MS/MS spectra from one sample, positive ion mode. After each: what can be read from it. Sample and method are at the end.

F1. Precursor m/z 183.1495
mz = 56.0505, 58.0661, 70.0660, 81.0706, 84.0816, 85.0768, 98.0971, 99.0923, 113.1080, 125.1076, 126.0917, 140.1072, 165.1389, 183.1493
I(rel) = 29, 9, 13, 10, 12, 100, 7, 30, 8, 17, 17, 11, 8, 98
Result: Ion formula C10H19N2O+; adduct and structure open. Confidence 0.95. tR 346 s. Collision energy 40.
Assigned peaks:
  183.1493 precursor
  165.1389 C10H17N2+ (loss of H2O)
  140.1072 C8H14NO+ (loss of C2H5N)
  126.0917 C7H12NO+ (loss of C3H7N)
  125.1076 C7H13N2+ (loss of C3H6O)
  113.1080 C6H13N2+ (loss of C4H6O)
  99.0923 C5H11N2+ (loss of C5H8O)
  98.0971 C6H12N+ (loss of C4H7NO)
  85.0768 C4H9N2+ (loss of C6H10O)
  84.0816 C5H10N+ (loss of C5H9NO)
  81.0706 C6H9+
  70.0660 C4H8N+
  58.0661 C3H8N+
  56.0505 C3H6N+

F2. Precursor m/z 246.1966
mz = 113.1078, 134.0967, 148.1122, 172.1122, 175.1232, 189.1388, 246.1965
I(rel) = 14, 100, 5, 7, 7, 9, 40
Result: Ion C15H24N3+; neutral C15H23N3, RDBE 6; structure open. tR 346 s. Collision energy 40.
Assigned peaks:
  246.1965 precursor
  189.1388 C12H17N2+ (loss of C3H7N)
  175.1232 C11H15N2+ (loss of C4H9N)
  172.1122 C12H14N+ (loss of C3H10N2)
  148.1122 C10H14N+ (loss of C5H10N2)
  113.1078 C6H13N2+

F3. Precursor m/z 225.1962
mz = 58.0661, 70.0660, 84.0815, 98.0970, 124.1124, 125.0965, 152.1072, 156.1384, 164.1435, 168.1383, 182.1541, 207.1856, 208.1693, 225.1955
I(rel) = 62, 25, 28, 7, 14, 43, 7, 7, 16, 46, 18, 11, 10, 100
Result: Unknown. tR 346 s. Collision energy 40.

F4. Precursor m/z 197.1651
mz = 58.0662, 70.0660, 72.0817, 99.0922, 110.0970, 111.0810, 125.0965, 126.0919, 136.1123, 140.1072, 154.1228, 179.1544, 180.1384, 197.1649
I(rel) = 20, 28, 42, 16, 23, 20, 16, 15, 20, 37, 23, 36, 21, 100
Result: Ion formula C11H21N2O+; adduct and structure open. Confidence 0.98. tR 346 s. Collision energy 40.
Assigned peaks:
  197.1649 precursor
  180.1384 C11H18NO+ (loss of NH3)
  179.1544 C11H19N2+ (loss of H2O)
  154.1228 C9H16NO+ (loss of C2H5N)
  140.1072 C8H14NO+ (loss of C3H7N)
  136.1123 C9H14N+ (loss of C2H7NO)
  126.0919 C7H12NO+ (loss of C4H9N)
  125.0965 C8H13O+ (loss of C3H8N2)
  111.0810 C7H11O+ (loss of C4H10N2)
  110.0970 C7H12N+ (loss of C4H9NO)
  99.0922 C5H11N2+ (loss of C6H10O)
  72.0817 C4H10N+
  70.0660 C4H8N+
  58.0662 C3H8N+

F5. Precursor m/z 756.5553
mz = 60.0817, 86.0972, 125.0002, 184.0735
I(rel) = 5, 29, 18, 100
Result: PC 34:3, C42H78NO8P, [M+H]+; phosphatidylcholine by its class-specific fragments. Sum composition; the individual chains are not resolved. tR 346 s. Collision energy 40.
Assigned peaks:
  184.0735 C5H15NO4P+
  125.0002 C2H6O4P+
  86.0972 C5H12N+
  60.0817 C3H10N+

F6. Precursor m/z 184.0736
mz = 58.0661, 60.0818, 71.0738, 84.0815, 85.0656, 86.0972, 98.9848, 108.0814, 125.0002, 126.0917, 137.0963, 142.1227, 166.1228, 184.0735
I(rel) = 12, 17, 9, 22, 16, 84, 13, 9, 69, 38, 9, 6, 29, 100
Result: Ion formula C5H15NO4P+; adduct and structure open. Likely class: Organic phosphoric acids and derivatives. May be an in-source fragment. Confidence 0.99. tR 347 s. Collision energy 40.
Assigned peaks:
  184.0735 precursor
  125.0002 C2H6O4P+ (loss of C3H9N)
  98.9848 H4O4P+ (loss of C5H11N)
  86.0972 C5H12N+ (loss of H3PO4)
  85.0656 C5H9O+ (loss of H6NO3P)
  84.0815 C5H10N+ (loss of H5O4P)
  60.0818 C3H10N+
  58.0661 C3H8N+

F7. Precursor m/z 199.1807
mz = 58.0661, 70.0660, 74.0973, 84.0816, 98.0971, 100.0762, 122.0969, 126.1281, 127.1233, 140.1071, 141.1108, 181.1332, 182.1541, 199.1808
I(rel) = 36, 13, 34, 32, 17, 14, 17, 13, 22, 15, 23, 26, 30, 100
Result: Ion formula C11H23N2O+; adduct and structure open. Confidence 0.91. tR 347 s. Collision energy 40.
Assigned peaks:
  199.1808 precursor
  182.1541 C11H20NO+ (loss of NH3)
  140.1071 C8H14NO+ (loss of C3H9N)
  127.1233 C7H15N2+ (loss of C4H8O)
  126.1281 C8H16N+ (loss of C3H7NO)
  100.0762 C5H10NO+ (loss of C6H13N)
  98.0971 C6H12N+
  84.0816 C5H10N+
  74.0973 C4H12N+
  70.0660 C4H8N+
  58.0661 C3H8N+

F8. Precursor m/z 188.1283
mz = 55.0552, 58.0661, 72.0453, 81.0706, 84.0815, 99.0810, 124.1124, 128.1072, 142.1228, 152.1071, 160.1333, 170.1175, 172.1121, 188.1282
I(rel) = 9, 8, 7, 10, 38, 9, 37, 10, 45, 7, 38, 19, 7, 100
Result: Ion formula C9H18NO3+; adduct and structure open. Confidence 0.99. tR 347 s. Collision energy 40.
Assigned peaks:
  188.1282 precursor
  170.1175 C9H16NO2+ (loss of H2O)
  160.1333 C8H18NO2+ (loss of CO)
  152.1071 C9H14NO+ (loss of 2 H2O)
  142.1228 C8H16NO+ (loss of CH2O2)
  128.1072 C7H14NO+ (loss of C2H4O2)
  124.1124 C8H14N+ (loss of CH2O2 + H2O)
  99.0810 C6H11O+ (loss of C3H7NO2)
  84.0815 C5H10N+
  81.0706 C6H9+
  72.0453 C3H6NO+
  58.0661 C3H8N+
  55.0552 C4H7+

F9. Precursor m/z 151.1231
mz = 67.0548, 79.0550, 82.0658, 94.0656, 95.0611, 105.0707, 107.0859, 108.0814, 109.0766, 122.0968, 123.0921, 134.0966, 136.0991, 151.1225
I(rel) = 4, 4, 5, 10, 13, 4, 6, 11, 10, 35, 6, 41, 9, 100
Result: Ion formula C9H15N2+; adduct and structure open. Confidence 0.99. tR 348 s. Collision energy 40.
Assigned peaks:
  151.1225 precursor
  123.0921 C7H11N2+ (loss of C2H4)
  109.0766 C6H9N2+ (loss of C3H6)
  108.0814 C7H10N+ (loss of C2H5N)
  107.0859 C8H11+ (loss of CH4N2)
  105.0707 C8H9+ (loss of CH6N2)
  95.0611 C5H7N2+ (loss of C4H8)
  94.0656 C6H8N+ (loss of C3H7N)
  82.0658 C5H8N+ (loss of C4H7N)
  79.0550 C6H7+ (loss of C3H8N2)
  67.0548 C5H7+ (loss of C4H8N2)

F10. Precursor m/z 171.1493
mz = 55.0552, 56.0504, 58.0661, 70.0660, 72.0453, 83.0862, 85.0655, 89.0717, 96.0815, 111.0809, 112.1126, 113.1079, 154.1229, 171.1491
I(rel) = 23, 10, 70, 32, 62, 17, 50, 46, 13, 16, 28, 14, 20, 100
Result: Ion C9H19N2O+, likely [M+H]+ of C9H18N2O; structure open. Confidence 0.77. tR 348 s. Collision energy 40.
Assigned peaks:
  171.1491 precursor
  154.1229 C9H16NO+ (loss of NH3)
  113.1079 C6H13N2+ (loss of C3H6O)
  112.1126 C7H14N+ (loss of C2H5NO)
  111.0809 C7H11O+ (loss of C2H8N2)
  96.0815 C6H10N+ (loss of C3H9NO)
  89.0717 C3H9N2O+ (loss of C6H10)
  85.0655 C5H9O+ (loss of C4H10N2)
  83.0862 C6H11+ (loss of C3H8N2O)
  72.0453 C3H6NO+ (loss of C6H13N)
  70.0660 C4H8N+
  58.0661 C3H8N+
  56.0504 C3H6N+
  55.0552 C4H7+

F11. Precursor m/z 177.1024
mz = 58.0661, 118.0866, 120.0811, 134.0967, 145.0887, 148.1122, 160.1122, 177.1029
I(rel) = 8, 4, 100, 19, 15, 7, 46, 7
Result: Ion formula C10H13N2O+; adduct and structure open. Confidence 0.95. tR 348 s. Collision energy 40.
Assigned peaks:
  177.1029 precursor
  120.0811 C8H10N+ (loss of C2H3NO)
  58.0661 C3H8N+

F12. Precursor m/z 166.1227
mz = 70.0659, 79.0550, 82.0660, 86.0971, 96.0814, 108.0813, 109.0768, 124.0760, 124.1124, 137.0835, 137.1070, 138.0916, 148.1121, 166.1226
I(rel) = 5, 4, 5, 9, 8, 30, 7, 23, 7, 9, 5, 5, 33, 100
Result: Ion formula C10H16NO+; adduct and structure open. Confidence 1.00. tR 351 s. Collision energy 40.
Assigned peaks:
  166.1226 precursor
  148.1121 C10H14N+ (loss of H2O)
  138.0916 C8H12NO+ (loss of C2H4)
  137.0835 C8H11NO+•
  124.1124 C8H14N+ (loss of C2H2O)
  124.0760 C7H10NO+ (loss of C3H6)
  108.0813 C7H10N+ (loss of C3H6O)
  96.0814 C6H10N+ (loss of C4H6O)
  86.0971 C5H12N+ (loss of C5H4O)
  82.0660 C5H8N+ (loss of C5H8O)
  79.0550 C6H7+ (loss of C4H9NO)
  70.0659 C4H8N+ (loss of C6H8O)

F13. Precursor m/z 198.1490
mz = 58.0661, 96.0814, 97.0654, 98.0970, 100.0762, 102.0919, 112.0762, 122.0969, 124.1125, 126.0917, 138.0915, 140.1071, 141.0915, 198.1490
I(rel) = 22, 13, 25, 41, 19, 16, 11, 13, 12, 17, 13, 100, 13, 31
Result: Ion formula C11H20NO2+; adduct and structure open. Confidence 0.97. tR 351 s. Collision energy 40.
Assigned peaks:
  198.1490 precursor
  141.0915 C8H13O2+ (loss of C3H7N)
  140.1071 C8H14NO+ (loss of C3H6O)
  138.0915 C8H12NO+ (loss of C3H8O)
  126.0917 C7H12NO+ (loss of C4H8O)
  124.1125 C8H14N+ (loss of C3H6O2)
  112.0762 C6H10NO+ (loss of C5H10O)
  102.0919 C5H12NO+ (loss of C6H8O)
  100.0762 C5H10NO+ (loss of C6H10O)
  98.0970 C6H12N+
  97.0654 C6H9O+
  96.0814 C6H10N+
  58.0661 C3H8N+

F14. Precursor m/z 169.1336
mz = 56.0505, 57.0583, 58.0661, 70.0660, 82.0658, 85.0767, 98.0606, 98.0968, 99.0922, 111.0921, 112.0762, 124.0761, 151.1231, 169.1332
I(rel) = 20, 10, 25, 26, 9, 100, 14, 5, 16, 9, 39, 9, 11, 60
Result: Ion formula C9H17N2O+; adduct and structure open. Confidence 0.99. tR 351 s. Collision energy 40.
Assigned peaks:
  169.1332 precursor
  151.1231 C9H15N2+ (loss of H2O)
  124.0761 C7H10NO+ (loss of C2H7N)
  112.0762 C6H10NO+ (loss of C3H7N)
  111.0921 C6H11N2+ (loss of C3H6O)
  99.0922 C5H11N2+ (loss of C4H6O)
  98.0968 C6H12N+ (loss of C3H5NO)
  98.0606 C5H8NO+ (loss of C4H9N)
  85.0767 C4H9N2+ (loss of C5H8O)
  82.0658 C5H8N+ (loss of C4H9NO)
  70.0660 C4H8N+ (loss of C5H9NO)
  58.0661 C3H8N+
  56.0505 C3H6N+

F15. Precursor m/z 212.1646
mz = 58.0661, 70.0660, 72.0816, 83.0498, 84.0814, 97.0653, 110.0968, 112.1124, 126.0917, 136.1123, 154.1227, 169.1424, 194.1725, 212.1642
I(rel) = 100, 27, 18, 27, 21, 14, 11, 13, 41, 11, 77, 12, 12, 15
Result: Ion formula C12H22NO2+; adduct and structure open. Confidence 0.96. tR 351 s. Collision energy 40.
Assigned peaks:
  212.1642 precursor
  154.1227 C9H16NO+ (loss of C3H6O)
  136.1123 C9H14N+ (loss of C3H8O2)
  126.0917 C7H12NO+ (loss of C5H10O)
  112.1124 C7H14N+
  110.0968 C7H12N+
  97.0653 C6H9O+
  84.0814 C5H10N+
  83.0498 C5H7O+
  72.0816 C4H10N+
  70.0660 C4H8N+
  58.0661 C3H8N+

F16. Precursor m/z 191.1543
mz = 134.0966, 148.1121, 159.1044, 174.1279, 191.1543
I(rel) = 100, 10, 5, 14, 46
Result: Ion formula C12H19N2+; adduct and structure open. Confidence 0.99. tR 353 s. Collision energy 40.
Assigned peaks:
  191.1543 precursor
  174.1279 C12H16N+ (loss of NH3)
  148.1121 C10H14N+ (loss of C2H5N)

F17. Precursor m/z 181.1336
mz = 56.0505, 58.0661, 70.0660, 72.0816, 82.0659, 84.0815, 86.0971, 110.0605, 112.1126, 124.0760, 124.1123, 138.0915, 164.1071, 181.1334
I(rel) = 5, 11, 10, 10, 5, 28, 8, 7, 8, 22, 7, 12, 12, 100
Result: Ion formula C10H17N2O+; adduct and structure open. Confidence 0.99. tR 353 s. Collision energy 40.
Assigned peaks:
  181.1334 precursor
  164.1071 C10H14NO+ (loss of NH3)
  138.0915 C8H12NO+ (loss of C2H5N)
  124.1123 C8H14N+ (loss of C2H3NO)
  124.0760 C7H10NO+ (loss of C3H7N)
  112.1126 C7H14N+ (loss of C3H3NO)
  110.0605 C6H8NO+ (loss of C4H9N)
  86.0971 C5H12N+ (loss of C5H5NO)
  84.0815 C5H10N+ (loss of C5H7NO)
  82.0659 C5H8N+ (loss of C5H9NO)
  72.0816 C4H10N+
  70.0660 C4H8N+
  58.0661 C3H8N+
  56.0505 C3H6N+

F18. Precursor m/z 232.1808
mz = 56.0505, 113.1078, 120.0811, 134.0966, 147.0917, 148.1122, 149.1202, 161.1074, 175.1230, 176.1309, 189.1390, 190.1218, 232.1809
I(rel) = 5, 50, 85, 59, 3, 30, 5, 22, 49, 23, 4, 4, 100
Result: Ion formula C14H22N3+; adduct and structure open. This ion alone may not settle the call. Confidence 0.97. tR 353 s. Collision energy 40.
Assigned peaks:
  232.1809 precursor
  189.1390 C12H17N2+ (loss of C2H5N)
  176.1309 C11H16N2+•
  175.1230 C11H15N2+ (loss of C3H7N)
  161.1074 C10H13N2+ (loss of C4H9N)
  148.1122 C10H14N+ (loss of C4H8N2)
  147.0917 C9H11N2+ (loss of C5H11N)
  120.0811 C8H10N+
  113.1078 C6H13N2+
  56.0505 C3H6N+

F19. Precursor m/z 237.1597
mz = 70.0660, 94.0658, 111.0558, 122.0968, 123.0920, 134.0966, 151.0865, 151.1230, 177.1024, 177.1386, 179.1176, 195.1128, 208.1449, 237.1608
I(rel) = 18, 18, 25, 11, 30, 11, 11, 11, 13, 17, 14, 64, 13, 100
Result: Ion formula C13H21N2O2+; adduct and structure open. This ion alone may not settle the call. Confidence 0.96. tR 353 s. Collision energy 40.
Assigned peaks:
  237.1608 precursor
  195.1128 C10H15N2O2+ (loss of C3H6)
  177.1386 C11H17N2+ (loss of C2H4O2)
  177.1024 C10H13N2O+ (loss of C3H8O)
  151.1230 C9H15N2+ (loss of C4H6O2)
  151.0865 C8H11N2O+ (loss of C5H10O)
  123.0920 C7H11N2+
  111.0558 C5H7N2O+
  94.0658 C6H8N+
  70.0660 C4H8N+

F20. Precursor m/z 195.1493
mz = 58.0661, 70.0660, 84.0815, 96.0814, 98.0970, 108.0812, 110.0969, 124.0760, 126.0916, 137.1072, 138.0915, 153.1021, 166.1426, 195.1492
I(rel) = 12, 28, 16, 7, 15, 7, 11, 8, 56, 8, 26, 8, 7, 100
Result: Ion formula C11H19N2O+; adduct and structure open. Confidence 0.99. tR 353 s. Collision energy 40.
Assigned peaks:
  195.1492 precursor
  138.0915 C8H12NO+ (loss of C3H7N)
  137.1072 C8H13N2+ (loss of C3H6O)
  126.0916 C7H12NO+ (loss of C4H7N)
  124.0760 C7H10NO+ (loss of C4H9N)
  110.0969 C7H12N+ (loss of C4H7NO)
  108.0812 C7H10N+ (loss of C4H9NO)
  98.0970 C6H12N+ (loss of C5H7NO)
  96.0814 C6H10N+ (loss of C5H9NO)
  84.0815 C5H10N+
  70.0660 C4H8N+
  58.0661 C3H8N+

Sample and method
Species: Mus musculus
Acquired on: Thermo Q Exactive Plus Orbitrap
This injection: genotype: Fgf21 floxed control (wild type); material: heart; time: 8 weeks post-surgery; method: positive ion mode, reversed phase C18; treatment: sham surgery (control); chromatography: Reversed phase; ACQUITY UPLC CSH C18 (100 x 2.1mm,1.7um)
Project: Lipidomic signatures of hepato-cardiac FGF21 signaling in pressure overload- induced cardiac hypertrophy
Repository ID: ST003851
